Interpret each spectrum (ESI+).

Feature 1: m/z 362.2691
91.0548, 8% C7H7+; 96.0811, 5% C6H10N+; 98.0968, 8% C6H12N+; 108.0812, 10% C7H10N+; 117.0701, 4% C9H9+; 126.0916, 21% C7H12NO+; 142.1228, 5% C8H16NO+; 144.1019, 100% C7H14NO2+; 344.2588, 9% C22H34NO2+ (H2O lost); 362.2686, 55% C22H36NO3+ precursor
Interpretation: The ion is C22H36NO3+. (p = 1.00). Energy setting: 27.5.

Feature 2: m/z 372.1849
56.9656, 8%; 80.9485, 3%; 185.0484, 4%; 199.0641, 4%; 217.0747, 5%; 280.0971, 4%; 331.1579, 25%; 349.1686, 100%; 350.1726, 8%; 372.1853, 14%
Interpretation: Unknown. Energy setting: 27.5.

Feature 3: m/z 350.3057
60.0453, 48% C2H6NO+; 67.0551, 39% C5H7+; 81.0706, 45% C6H9+; 93.0706, 26% C7H9+; 95.0861, 42% C7H11+; 107.0861, 15% C8H11+; 109.1017, 20% C8H13+; 121.1016, 15% C9H13+; 290.2845, 100% C20H36N+ (C2H4O2 lost); 332.2946, 45% C22H38NO+ (H2O lost)
Interpretation: The ion is C22H40NO2+. (p = 0.98). Energy setting: 27.5.

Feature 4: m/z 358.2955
57.0345, 6% C3H5O+; 67.0551, 6% C5H7+; 69.0707, 5% C5H9+; 72.0816, 5% C4H10N+; 81.0706, 10% C6H9+; 95.0861, 8% C7H11+; 98.0970, 14% C6H12N+; 142.1228, 5% C8H16NO+; 340.2849, 9% C20H38NO3+ (H2O lost); 358.2953, 100% C20H40NO4+ precursor
Interpretation: The ion is C20H40NO4+. (p = 0.95). Energy setting: 27.5.

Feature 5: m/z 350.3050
67.0551, 11% C5H7+; 79.0549, 7% C6H7+; 81.0706, 12% C6H9+; 91.0548, 6% C7H7+; 93.0705, 8% C7H9+; 95.0861, 10% C7H11+; 98.0970, 13% C6H12N+; 119.0859, 5% C9H11+; 142.1228, 11% C8H16NO+; 350.3048, 100% C22H40NO2+ precursor
Interpretation: The ion is C22H40NO2+. (p = 1.00). Energy setting: 27.5.

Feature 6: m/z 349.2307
60.0565, 19%; 70.0659, 33% C4H8N+; 112.0873, 1%; 116.0709, 14% C5H10NO2+; 130.0978, 7% C5H12N3O+; 158.0926, 5% C6H12N3O2+ (C6H17N5O2 lost); 174.8957, 3%; 175.1191, 100% C6H15N4O2+ (C6H14N4O2 lost); 176.1226, 2%; 251.0305, 2%
Interpretation: The ion is C12H29N8O4+. Likely class: Carboxylic acids and derivatives. (p = 0.99). Energy setting: 27.5.

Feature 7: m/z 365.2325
55.0551, 29% C4H7+; 67.0551, 34% C5H7+; 69.0707, 42% C5H9+; 79.0549, 28% C6H7+; 81.0706, 26% C6H9+; 91.0549, 20% C7H7+; 93.0704, 21% C7H9+; 223.1328, 32% C13H19O3+ (C8H14O2 lost); 291.1953, 100% C18H27O3+ (C3H6O2 lost); 365.2318, 61% C21H33O5+ precursor
Interpretation: The ion is C21H33O5+. (p = 0.99). Energy setting: 27.5.

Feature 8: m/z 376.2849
81.0706, 11% C6H9+; 91.0549, 10% C7H7+; 93.0704, 6% C7H9+; 95.0861, 7% C7H11+; 98.0969, 14% C6H12N+; 105.0339, 39% C7H5O+; 117.0701, 7% C9H9+; 142.1228, 9% C8H16NO+; 358.2741, 6% C23H36NO2+ (H2O lost); 376.2847, 100% C23H38NO3+ precursor
Interpretation: The ion is C23H38NO3+. (p = 0.99). Energy setting: 27.5.

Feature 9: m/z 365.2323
55.0551, 31% C4H7+; 67.0550, 44% C5H7+; 69.0707, 43% C5H9+; 79.0550, 38% C6H7+; 81.0705, 38% C6H9+; 91.0548, 36% C7H7+; 93.0705, 27% C7H9+; 223.1327, 32% C13H19O3+ (C8H14O2 lost); 291.1954, 100% C18H27O3+ (C3H6O2 lost); 365.2314, 76% C21H33O5+ precursor
Interpretation: The ion is C21H33O5+. (p = 0.99). Energy setting: 27.5.

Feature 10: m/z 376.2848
72.0815, 4% C4H10N+; 81.0705, 6% C6H9+; 91.0548, 5% C7H7+; 95.0862, 3% C7H11+; 97.0654, 3% C6H9O+; 98.0970, 16% C6H12N+; 105.0340, 30% C7H5O+; 142.1226, 7% C8H16NO+; 358.2734, 9% C23H36NO2+ (H2O lost); 376.2846, 100% C23H38NO3+ precursor
Interpretation: The ion is C23H38NO3+. (p = 0.99). Energy setting: 27.5.

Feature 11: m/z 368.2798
58.0659, 3%; 70.0658, 4%; 81.0706, 3%; 84.0815, 3%; 97.0653, 3%; 110.0968, 18% C7H12N+; 128.1072, 100% C7H14NO+; 129.1106, 4%; 350.2686, 8% C21H36NO3+ (H2O lost); 368.2794, 54% C21H38NO4+ precursor
Interpretation: The ion is C21H38NO4+. (p = 0.99). Energy setting: 27.5.

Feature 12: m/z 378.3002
57.0344, 21% C3H5O+; 67.0551, 6% C5H7+; 72.0816, 9% C4H10N+; 81.0706, 10% C6H9+; 91.0548, 23% C7H7+; 95.0860, 6% C7H11+; 99.0810, 6% C6H11O+; 117.0702, 17% C9H9+; 131.0857, 26% C10H11+; 378.3003, 100% C23H40NO3+ precursor
Interpretation: The ion is C23H40NO3+. (p = 1.00). Energy setting: 27.5.

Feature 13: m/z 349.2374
67.0551, 74% C5H7+; 69.0707, 69% C5H9+; 79.0550, 64% C6H7+; 81.0706, 100% C6H9+; 91.0548, 72% C7H7+; 93.0705, 66% C7H9+; 95.0861, 62% C7H11+; 105.0703, 88% C8H9+; 133.1013, 57% C10H13+; 275.2008, 67% C18H27O2+ (C3H6O2 lost)
Interpretation: The ion is C21H33O4+. (p = 1.00). Energy setting: 27.5.
Ranked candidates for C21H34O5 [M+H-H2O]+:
  0.38 CCC=CCC1C(=O)C=CC1CCCCCCCC(=O)OCC(O)CO
  0.62 none of these

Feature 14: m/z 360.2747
67.0551, 64% C5H7+; 71.0499, 59% C4H7O+; 72.0816, 83%; 79.0549, 60% C6H7+; 91.0548, 100% C7H7+; 93.0705, 68% C7H9+; 98.0970, 75%; 107.0859, 58% C8H11+; 121.1014, 66% C9H13+; 173.1174, 70% C9H17O3+ (C10H21NO2 lost)
Interpretation: The ion is C19H38NO5+. Likely class: Fatty Acyls. (p = 1.00). Energy setting: 27.5.

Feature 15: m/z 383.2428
55.0551, 49% C4H7+; 67.0550, 60% C5H7+; 79.0549, 56% C6H7+; 81.0706, 100% C6H9+; 93.0704, 40% C7H9+; 97.1017, 37% C7H13+; 123.0807, 37% C8H11O+; 125.0963, 42% C8H13O+; 189.1122, 44% C9H17O4+ (C12H18O2 lost); 291.1953, 55% C18H27O3+ (C3H8O3 lost)
Interpretation: The ion is C21H35O6+. (p = 1.00). Energy setting: 27.5.

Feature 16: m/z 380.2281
69.0344, 8% C4H5O+; 70.0659, 12% C4H8N+; 81.0706, 10% C6H9+; 85.0291, 17% C4H5O2+; 97.0291, 7% C5H5O2+; 147.1169, 8% C11H15+; 182.1540, 42% C11H20NO+ (C6H14O7 lost); 200.1646, 48% C11H22NO2+ (C6H12O6 lost); 218.1752, 100% C11H24NO3+ (C6H10O5 lost); 380.2281, 28% C17H34NO8+ precursor
Interpretation: The ion is C17H34NO8+. (p = 0.99). Energy setting: 27.5.

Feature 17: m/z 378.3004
67.0549, 4% C5H7+; 70.0658, 4% C4H8N+; 72.0815, 21% C4H10N+; 86.0969, 4% C5H12N+; 91.0547, 13% C7H7+; 117.0700, 5% C9H9+; 131.0855, 7% C10H11+; 137.0597, 6% C8H9O2+; 360.2893, 9% C23H38NO2+ (H2O lost); 378.3000, 100% C23H40NO3+ precursor
Interpretation: The ion is C23H40NO3+. (p = 0.97). Energy setting: 27.5.

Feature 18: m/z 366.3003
57.0344, 9% C3H5O+; 67.0551, 10% C5H7+; 79.0549, 12% C6H7+; 81.0705, 14% C6H9+; 91.0548, 12% C7H7+; 93.0705, 11% C7H9+; 98.0970, 20% C6H12N+; 142.1226, 10% C8H16NO+; 348.2897, 15% C22H38NO2+ (H2O lost); 366.3003, 100% C22H40NO3+ precursor
Interpretation: Ion C22H40NO3+, likely [M+H]+ of C22H39NO3; structure open. (p = 0.94). Energy setting: 27.5.
Ranked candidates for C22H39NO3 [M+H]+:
  0.34 CCCCCC(O)C=CC1C(O)CC2OC(CCCCCN(C)C)=CC21
  0.06 CCCCCC(O)C=CC1C(O)CC2CC(=CCOCCN(C)C)CC21
  0.60 none of these

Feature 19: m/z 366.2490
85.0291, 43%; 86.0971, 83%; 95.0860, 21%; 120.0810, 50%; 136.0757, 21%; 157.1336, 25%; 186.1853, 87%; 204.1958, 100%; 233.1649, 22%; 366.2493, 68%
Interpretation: No confident match or formula. Energy setting: 27.5.

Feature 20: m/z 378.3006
57.0344, 5% C3H5O+; 67.0551, 4% C5H7+; 91.0548, 20% C7H7+; 98.0969, 7% C6H12N+; 102.0918, 13% C5H12NO+; 117.0702, 7% C9H9+; 131.0856, 7% C10H11+; 144.1020, 7% C7H14NO2+; 360.2905, 6% C23H38NO2+ (H2O lost); 378.3004, 100% C23H40NO3+ precursor
Interpretation: The ion is C23H40NO3+. (p = 0.96). Energy setting: 27.5.

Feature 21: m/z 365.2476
93.0704, 38% C7H9+; 95.0496, 37% C6H7O+; 105.0702, 57% C8H9+; 119.0856, 38% C9H11+; 143.0856, 31% C11H11+; 145.1012, 42% C11H13+; 157.1014, 35% C12H13+; 173.1322, 39% C13H17+ (C12H16O2 lost); 183.1168, 32% C14H15+ (C11H18O2 lost); 365.2471, 100% C25H33O2+ precursor
Interpretation: The ion is C25H33O2+. (p = 1.00). Energy setting: 27.5.

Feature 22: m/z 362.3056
55.0551, 10% C4H7+; 60.0453, 39% C2H6NO+; 69.0707, 11% C5H9+; 91.0548, 50% C7H7+; 105.0703, 10% C8H9+; 131.0857, 11% C10H11+; 302.2842, 100% C21H36N+ (C2H4O2 lost); 303.2877, 8%; 344.2949, 49% C23H38NO+ (H2O lost); 362.3055, 10% C23H40NO2+ precursor
Interpretation: The ion is C23H40NO2+. (p = 0.99). Energy setting: 27.5.

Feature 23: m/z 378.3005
57.0344, 8% C3H5O+; 72.0816, 7% C4H10N+; 81.0706, 8% C6H9+; 91.0548, 22% C7H7+; 98.0970, 19% C6H12N+; 117.0702, 19% C9H9+; 129.0701, 7% C10H9+; 142.1227, 8% C8H16NO+; 360.2899, 19% C23H38NO2+ (H2O lost); 378.3005, 100% C23H40NO3+ precursor
Interpretation: The ion is C23H40NO3+. (p = 1.00). Energy setting: 27.5.

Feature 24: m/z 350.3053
57.0344, 7% C3H5O+; 67.0550, 12% C5H7+; 72.0815, 7% C4H10N+; 79.0549, 9% C6H7+; 81.0705, 9% C6H9+; 91.0549, 7% C7H7+; 95.0861, 8% C7H11+; 98.0969, 15% C6H12N+; 332.2947, 7% C22H38NO+ (H2O lost); 350.3051, 100% C22H40NO2+ precursor
Interpretation: The ion is C22H40NO2+. (p = 1.00). Energy setting: 27.5.

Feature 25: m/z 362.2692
84.0815, 3%; 91.0548, 6% C7H7+; 96.0813, 3%; 98.0969, 5% C6H12N+; 108.0812, 7% C7H10N+; 126.0915, 18% C7H12NO+; 142.1226, 4%; 144.1020, 100% C7H14NO2+; 344.2584, 28% C22H34NO2+ (H2O lost); 362.2686, 33% C22H36NO3+ precursor
Interpretation: The ion is C22H36NO3+. (p = 1.00). Energy setting: 27.5.

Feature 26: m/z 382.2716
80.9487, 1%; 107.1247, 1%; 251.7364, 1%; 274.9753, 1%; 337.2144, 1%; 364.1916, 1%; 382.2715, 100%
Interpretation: Not annotated. Energy setting: 27.5.

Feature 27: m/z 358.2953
67.0550, 5% C5H7+; 69.0706, 4% C5H9+; 72.0815, 7% C4H10N+; 79.0548, 4% C6H7+; 81.0705, 8% C6H9+; 95.0861, 7% C7H11+; 98.0970, 9% C6H12N+; 142.1227, 6% C8H16NO+; 340.2847, 6% C20H38NO3+ (H2O lost); 358.2951, 100% C20H40NO4+ precursor
Interpretation: The ion is C20H40NO4+. (p = 0.97). Energy setting: 27.5.

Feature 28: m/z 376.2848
60.0453, 28% C2H6NO+; 81.0706, 26% C6H9+; 84.0814, 53% C5H10N+; 91.0548, 84% C7H7+; 117.0702, 41% C9H9+; 131.0856, 54% C10H11+; 156.1021, 87% C8H14NO2+; 330.2790, 100% C22H36NO+ (CH2O2 lost); 348.2896, 36% C22H38NO2+ (CO lost); 358.2738, 91% C23H36NO2+ (H2O lost)
Interpretation: The ion is C23H38NO3+. (p = 0.97). Energy setting: 27.5.

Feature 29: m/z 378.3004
81.0706, 13% C6H9+; 91.0548, 27% C7H7+; 95.0861, 8% C7H11+; 98.0969, 26% C6H12N+; 117.0702, 30% C9H9+; 129.0700, 11% C10H9+; 142.1227, 12% C8H16NO+; 143.0856, 12% C11H11+; 360.2898, 37% C23H38NO2+ (H2O lost); 378.3008, 100% C23H40NO3+ precursor
Interpretation: The ion is C23H40NO3+. (p = 1.00). Energy setting: 27.5.

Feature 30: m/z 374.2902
67.0550, 100% C5H7+; 71.0499, 83% C4H7O+; 79.0549, 49% C6H7+; 81.0705, 71% C6H9+; 93.0703, 62% C7H9+; 107.0860, 64% C8H11+; 109.1015, 59% C8H13+; 173.1176, 80% C9H17O3+; 187.1329, 57% C10H19O3+ (C10H21NO2 lost); 241.1797, 63% C14H25O3+ (C6H15NO2 lost)
Interpretation: The ion is C20H40NO5+. (p = 1.00). Energy setting: 27.5.

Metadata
Study organism: Pinellia ternata
MS platform: Q Exactive
Data set: Reference metabolome of Pinellia ternata, several tissues, redundant spectra removed
